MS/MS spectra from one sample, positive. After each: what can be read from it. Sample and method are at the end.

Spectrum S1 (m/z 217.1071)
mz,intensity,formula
83.0497,15,C5H7O+ (C5H10O4 lost)
87.0446,10,C4H7O2+ (C6H10O3 lost)
89.0602,11,C4H9O2+ (C6H8O3 lost)
101.0601,15,C5H9O2+ (C5H8O3 lost)
111.0443,60,C6H7O2+ (C4H10O3 lost)
112.0477,4,
127.0754,5,C7H11O2+ (C3H6O3 lost)
129.0547,25,C6H9O3+ (C4H8O2 lost)
155.0702,100,C8H11O3+ (C2H6O2 lost)
156.0737,10,
158.0811,16,
173.0808,88,C8H13O4+ (C2H4O lost)
174.0842,9,
199.0966,10,C10H15O4+ (H2O lost)
217.1069,73,C10H17O5+ (precursor)
Interpretation: Composition C10H17O5+; not identified further. RT = 2.3 min

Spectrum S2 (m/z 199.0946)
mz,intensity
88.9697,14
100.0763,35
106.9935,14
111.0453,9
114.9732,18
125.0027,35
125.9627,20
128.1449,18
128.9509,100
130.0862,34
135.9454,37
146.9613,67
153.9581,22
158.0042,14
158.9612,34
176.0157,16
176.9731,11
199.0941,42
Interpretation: Unassigned. RT = 2.3 min

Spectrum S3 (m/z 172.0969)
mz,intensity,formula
87.0446,100,C4H7O2+ (C4H7NO lost)
88.0480,5,
89.0714,4,
100.1125,5,C6H14N+ (C2O3 lost)
111.0443,5,C6H7O2+ (C2H7NO lost)
148.9770,5,
155.0702,7,C8H11O3+ (NH3 lost)
172.0968,25,C8H14NO3+ (precursor)
Interpretation: Composition C8H14NO3+; not identified further. RT = 2.5 min

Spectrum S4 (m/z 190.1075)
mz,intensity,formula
87.0446,100,C4H7O2+ (C4H9NO2 lost)
88.0479,5,
88.0761,5,C4H10NO+ (C4H6O3 lost)
105.9634,8,
116.9664,8,
130.0864,78,C6H12NO2+ (C2H4O2 lost)
131.0900,6,
139.9821,13,
167.9770,21,
190.1074,10,C8H16NO4+ (precursor)
Interpretation: Composition C8H16NO4+; not identified further. RT = 2.6 min

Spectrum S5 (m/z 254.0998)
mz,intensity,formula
84.9608,4,
87.0446,61,C4H7O2+ (C6H10NNaO3 lost)
101.0613,13,
172.0967,100,C8H14NO3+ (C2H3NaO2 lost)
173.1029,11,
186.1125,19,C9H16NO3+ (CHNaO2 lost)
194.0816,8,C10H12NO3+ (H5NaO2 lost)
232.9283,13,
250.9424,13,
Interpretation: C10H17NNaO5+; most likely C10H17NO5 as [M+Na]+. No structure assigned. This ion alone may not settle the call. RT = 2.6 min

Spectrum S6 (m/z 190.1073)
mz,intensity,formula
87.0446,100,C4H7O2+ (C4H9NO2 lost)
88.0487,5,
88.0762,5,C4H10NO+ (C4H6O3 lost)
105.9633,10,
116.9665,11,
124.0465,6,
130.0863,83,C6H12NO2+ (C2H4O2 lost)
131.0904,5,
139.9822,16,
146.0412,4,
167.9644,4,
167.9768,26,
190.1074,11,C8H16NO4+ (precursor)
Interpretation: Composition C8H16NO4+; not identified further. RT = 2.4 min

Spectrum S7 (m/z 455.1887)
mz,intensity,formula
102.0932,1,
150.8561,1,
172.0983,2,
202.1102,1,
239.0889,17,C10H16NaO5+
240.0939,2,
252.8702,1,
455.1884,100,C20H32NaO10+ (precursor)
Interpretation: Composition C20H32NaO10+; not identified further. This ion alone may not settle the call. RT = 2.4 min

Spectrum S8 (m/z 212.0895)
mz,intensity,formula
88.0766,15,C4H10NO+ (C4H5NaO3 lost)
130.0864,100,C6H12NO2+ (C2H3NaO2 lost)
131.0910,10,
212.0895,23,C8H15NNaO4+ (precursor)
Interpretation: C8H15NNaO4+; most likely C8H15NO4 as [M+Na]+. No structure assigned. Class: Carboxylic acids and derivatives. RT = 2.5 min.
Ranked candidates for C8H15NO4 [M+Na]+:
20% CC(=O)OCCN(CCO)C(C)=O (in silico)
4% 2-(2-acetyloxyethylamino)ethyl acetate, CC(=O)OCCNCCOC(C)=O
76% something else

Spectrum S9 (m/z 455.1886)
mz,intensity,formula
239.0888,100,C10H16NaO5+
240.0927,11,
455.1886,84,C20H32NaO10+ (precursor)
Interpretation: Composition C20H32NaO10+; not identified further. This ion alone may not settle the call. RT = 2.4 min

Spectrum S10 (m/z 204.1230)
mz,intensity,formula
86.0614,16,
87.0446,97,C4H7O2+ (C5H11NO2 lost)
88.0770,16,C4H10NO+ (C5H8O3 lost)
101.0601,100,C5H9O2+ (C4H9NO2 lost)
102.0645,4,
130.0863,99,C6H12NO2+ (C3H6O2 lost)
131.0909,5,
139.9840,17,
144.1019,50,C7H14NO2+ (C2H4O2 lost)
158.0812,49,C7H12NO3+ (C2H6O lost)
158.1190,5,C8H16NO2+ (CH2O2 lost)
204.1257,21,C9H18NO4+ (precursor)
Interpretation: Composition C9H18NO4+; not identified further. RT = 2.2 min

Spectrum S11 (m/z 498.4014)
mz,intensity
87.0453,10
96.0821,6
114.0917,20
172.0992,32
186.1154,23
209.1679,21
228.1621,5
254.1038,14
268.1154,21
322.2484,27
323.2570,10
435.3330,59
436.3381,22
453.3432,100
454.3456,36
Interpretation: No confident match or formula. RT = 2.3 min

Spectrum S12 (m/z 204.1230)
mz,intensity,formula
86.0610,10,C4H8NO+ (C5H10O3 lost)
86.0970,24,C5H12N+ (C4H6O4 lost)
87.0446,84,C4H7O2+ (C5H11NO2 lost)
88.0770,6,C4H10NO+ (C5H8O3 lost)
101.0601,100,C5H9O2+ (C4H9NO2 lost)
102.0640,7,
130.0863,66,C6H12NO2+ (C3H6O2 lost)
131.0905,5,
139.9838,17,
144.1022,32,C7H14NO2+ (C2H4O2 lost)
158.0811,39,C7H12NO3+ (C2H6O lost)
158.1199,15,
204.1254,16,C9H18NO4+ (precursor)
Interpretation: Composition C9H18NO4+; not identified further. RT = 2.3 min

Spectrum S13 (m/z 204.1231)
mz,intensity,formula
86.0614,14,
87.0446,70,C4H7O2+ (C5H11NO2 lost)
88.0770,12,
90.9778,5,
101.0601,94,C5H9O2+ (C4H9NO2 lost)
130.0864,100,C6H12NO2+ (C3H6O2 lost)
139.9842,13,
144.1020,45,C7H14NO2+ (C2H4O2 lost)
145.1074,5,
148.0981,4,C6H14NO3+ (C3H4O lost)
158.0811,36,C7H12NO3+ (C2H6O lost)
204.1258,19,C9H18NO4+ (precursor)
Interpretation: Composition C9H18NO4+; not identified further. RT = 2.5 min

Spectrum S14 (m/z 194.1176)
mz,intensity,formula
89.0612,2,
107.0495,4,C7H7O+ (C4H9NO lost)
109.9604,3,
113.9652,2,
114.1280,3,
135.0441,48,C8H7O2+ (C3H9N lost)
136.0491,5,
150.0569,5,
177.0573,2,
178.0524,6,
194.1175,100,C11H16NO2+ (precursor)
Interpretation: Composition C11H16NO2+; not identified further. RT = 2.4 min

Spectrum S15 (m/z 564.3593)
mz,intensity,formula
87.0456,14,
89.0602,100,C4H9O2+
133.0859,78,C6H13O3+
134.0903,4,
177.1125,20,C8H17O4+
547.3322,6,C24H51O13+ (NH3 lost)
Interpretation: Formula C24H50O13, ion [M+NH4]+. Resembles dodecaethylene glycol (OCCOCCOCCOCCOCCOCCOCCOCCOCCOCCOCCOCCO) but not peak for peak; possibly an isomer. RT = 2.4 min

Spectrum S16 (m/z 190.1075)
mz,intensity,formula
87.0446,100,C4H7O2+ (C4H9NO2 lost)
88.0479,5,
88.0762,5,C4H10NO+ (C4H6O3 lost)
105.9634,7,
116.9665,9,
130.0863,80,C6H12NO2+ (C2H4O2 lost)
131.0898,6,
139.9822,14,
167.9770,20,
190.1077,11,C8H16NO4+ (precursor)
Interpretation: Composition C8H16NO4+; not identified further. RT = 2.5 min

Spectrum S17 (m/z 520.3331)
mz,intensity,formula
87.0455,13,
89.0602,100,C4H9O2+
133.0860,79,C6H13O3+
177.1147,22,C11H15NO+•
503.3163,10,
Interpretation: Composition C22H50NO12+; not identified further. RT = 2.2 min

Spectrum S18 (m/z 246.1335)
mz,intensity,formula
86.0606,5,C4H8NO+ (C7H12O4 lost)
87.0446,100,C4H7O2+ (C7H13NO3 lost)
88.0488,6,
101.0601,57,C5H9O2+ (C6H11NO3 lost)
130.0866,7,C6H12NO2+ (C5H8O3 lost)
172.0968,51,C8H14NO3+ (C3H6O2 lost)
173.1007,4,
186.1125,44,C9H16NO3+ (C2H4O2 lost)
187.1161,5,
Interpretation: C11H20NO5+; most likely C11H19NO5 as [M+H]+. No structure assigned. Class: Carboxylic acids and derivatives. RT = 2.2 min.
Ranked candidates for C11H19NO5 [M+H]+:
14% CCC(=O)OCCN(CCOC(C)=O)C(C)=O (in silico)
5% CCC(=O)N(CCOC(C)=O)CCOC(C)=O (in silico)
81% something else

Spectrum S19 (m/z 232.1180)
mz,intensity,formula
86.0606,5,C4H8NO+ (C6H10O4 lost)
87.0446,100,C4H7O2+ (C6H11NO3 lost)
88.0479,5,
155.0702,5,C8H11O3+ (C2H7NO2 lost)
158.0812,11,C7H12NO3+ (C3H6O2 lost)
172.0968,55,C8H14NO3+ (C2H4O2 lost)
173.0834,9,
173.1024,7,
217.1071,21,
Interpretation: C10H18NO5+; most likely C10H17NO5 as [M+H]+. No structure assigned. RT = 2.4 min.
Ranked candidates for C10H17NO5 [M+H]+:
16% 2-[acetyl(2-acetyloxyethyl)amino]ethyl acetate, CC(=O)OCCN(CCOC(C)=O)C(C)=O
84% something else

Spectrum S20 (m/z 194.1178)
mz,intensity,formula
107.0496,4,C7H7O+ (C4H9NO lost)
109.9602,2,
114.1292,3,
135.0441,50,C8H7O2+ (C3H9N lost)
136.0474,5,
150.0549,4,C8H8NO2+ (C3H8 lost)
178.0500,5,
194.1176,100,C11H16NO2+ (precursor)
Interpretation: Composition C11H16NO2+; not identified further. RT = 2.5 min

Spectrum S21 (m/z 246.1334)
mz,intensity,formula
86.0605,5,C4H8NO+ (C7H12O4 lost)
87.0446,100,C4H7O2+ (C7H13NO3 lost)
88.0479,5,
101.0601,70,C5H9O2+ (C6H11NO3 lost)
102.0633,5,
130.0863,8,C6H12NO2+ (C5H8O3 lost)
172.0967,65,C8H14NO3+ (C3H6O2 lost)
173.1001,6,
186.1124,36,C9H16NO3+ (C2H4O2 lost)
187.1168,4,
Interpretation: C11H20NO5+; most likely C11H19NO5 as [M+H]+. No structure assigned. RT = 2.3 min.
Ranked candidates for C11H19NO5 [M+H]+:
14% CCC(=O)OCCN(CCOC(C)=O)C(C)=O (in silico)
5% CCC(=O)N(CCOC(C)=O)CCOC(C)=O (in silico)
81% something else

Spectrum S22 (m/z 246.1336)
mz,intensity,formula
86.0607,4,C4H8NO+ (C7H12O4 lost)
87.0446,100,C4H7O2+ (C7H13NO3 lost)
88.0479,5,
101.0601,65,C5H9O2+ (C6H11NO3 lost)
130.0864,7,C6H12NO2+ (C5H8O3 lost)
172.0968,61,C8H14NO3+ (C3H6O2 lost)
173.1000,6,
186.1124,37,C9H16NO3+ (C2H4O2 lost)
187.1160,4,
Interpretation: C11H20NO5+; most likely C11H19NO5 as [M+H]+. No structure assigned. Class: Carboxylic acids and derivatives. RT = 2.6 min.
Ranked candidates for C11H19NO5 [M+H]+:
14% CCC(=O)OCCN(CCOC(C)=O)C(C)=O (in silico)
5% CCC(=O)N(CCOC(C)=O)CCOC(C)=O (in silico)
81% something else

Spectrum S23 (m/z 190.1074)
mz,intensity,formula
87.0446,100,C4H7O2+ (C4H9NO2 lost)
88.0489,5,
88.0763,5,C4H10NO+ (C4H6O3 lost)
105.9633,7,
116.9664,9,
130.0863,71,C6H12NO2+ (C2H4O2 lost)
131.0900,6,
139.9822,14,
167.9770,21,
190.1076,9,C8H16NO4+ (precursor)
Interpretation: Composition C8H16NO4+; not identified further. Class: Carboxylic acids and derivatives. RT = 2.2 min

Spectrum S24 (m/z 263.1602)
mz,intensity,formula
86.0615,7,
87.0455,14,
123.1183,9,
125.0972,5,C8H13O+ (C3H10N2O4 lost)
158.0811,100,C7H12NO3+ (C4H11NO2 lost)
159.0870,11,
172.0967,17,C8H14NO3+ (C3H9NO2 lost)
202.1100,6,
Interpretation: Composition C11H23N2O5+; not identified further. This ion alone may not settle the call. RT = 2.6 min

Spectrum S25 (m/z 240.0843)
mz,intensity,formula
86.0613,4,C4H8NO+ (C5H7NaO4 lost)
87.0446,65,C4H7O2+ (C5H8NNaO3 lost)
158.0812,25,C7H12NO3+ (C2H3NaO2 lost)
172.0968,100,C8H14NO3+ (CHNaO2 lost)
173.1003,9,
194.9464,4,
217.9627,5,
240.0840,12,C9H15NNaO5+ (precursor)
Interpretation: C9H15NNaO5+; most likely C9H15NO5 as [M+Na]+. No structure assigned. Class: Carboxylic acids and derivatives. This ion alone may not settle the call. RT = 2.1 min

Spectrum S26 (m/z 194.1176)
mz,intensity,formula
89.0612,3,
107.0495,4,C7H7O+ (C4H9NO lost)
109.9604,2,
113.9653,2,
135.0441,50,C8H7O2+ (C3H9N lost)
136.0492,5,
150.0570,5,
177.0569,2,
178.0524,8,
194.1176,100,C11H16NO2+ (precursor)
Interpretation: Composition C11H16NO2+; not identified further. RT = 2.3 min

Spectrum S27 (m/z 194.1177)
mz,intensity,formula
83.0870,2,
107.0496,3,C7H7O+ (C4H9NO lost)
109.9590,3,
114.1280,5,
135.0441,54,C8H7O2+ (C3H9N lost)
136.0492,6,
150.0548,4,C8H8NO2+ (C3H8 lost)
178.0524,7,
194.1176,100,C11H16NO2+ (precursor)
Interpretation: Composition C11H16NO2+; not identified further. RT = 2.6 min

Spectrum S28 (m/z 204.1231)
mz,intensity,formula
86.0616,14,
87.0447,96,C4H7O2+ (C5H11NO2 lost)
88.0768,8,C4H10NO+ (C5H8O3 lost)
101.0601,100,C5H9O2+ (C4H9NO2 lost)
128.9522,6,
130.0879,80,
131.0914,6,
139.9843,19,
144.1021,33,C7H14NO2+ (C2H4O2 lost)
158.0813,38,C7H12NO3+ (C2H6O lost)
163.9419,5,
204.1254,17,C9H18NO4+ (precursor)
Interpretation: Composition C9H18NO4+; not identified further. Class: Carboxylic acids and derivatives. RT = 2.4 min

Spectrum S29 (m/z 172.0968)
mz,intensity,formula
87.0446,100,C4H7O2+ (C4H7NO lost)
88.0479,5,
111.0443,6,C6H7O2+ (C2H7NO lost)
155.0703,7,C8H11O3+ (NH3 lost)
172.0968,25,C8H14NO3+ (precursor)
Interpretation: Composition C8H14NO3+; not identified further. RT = 2.3 min

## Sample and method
Mass spectrometer: Q-Exactive
Run type: blank
Method: Q-Exactive LC-MS/MS
Data set: 3D-Maize I
Repository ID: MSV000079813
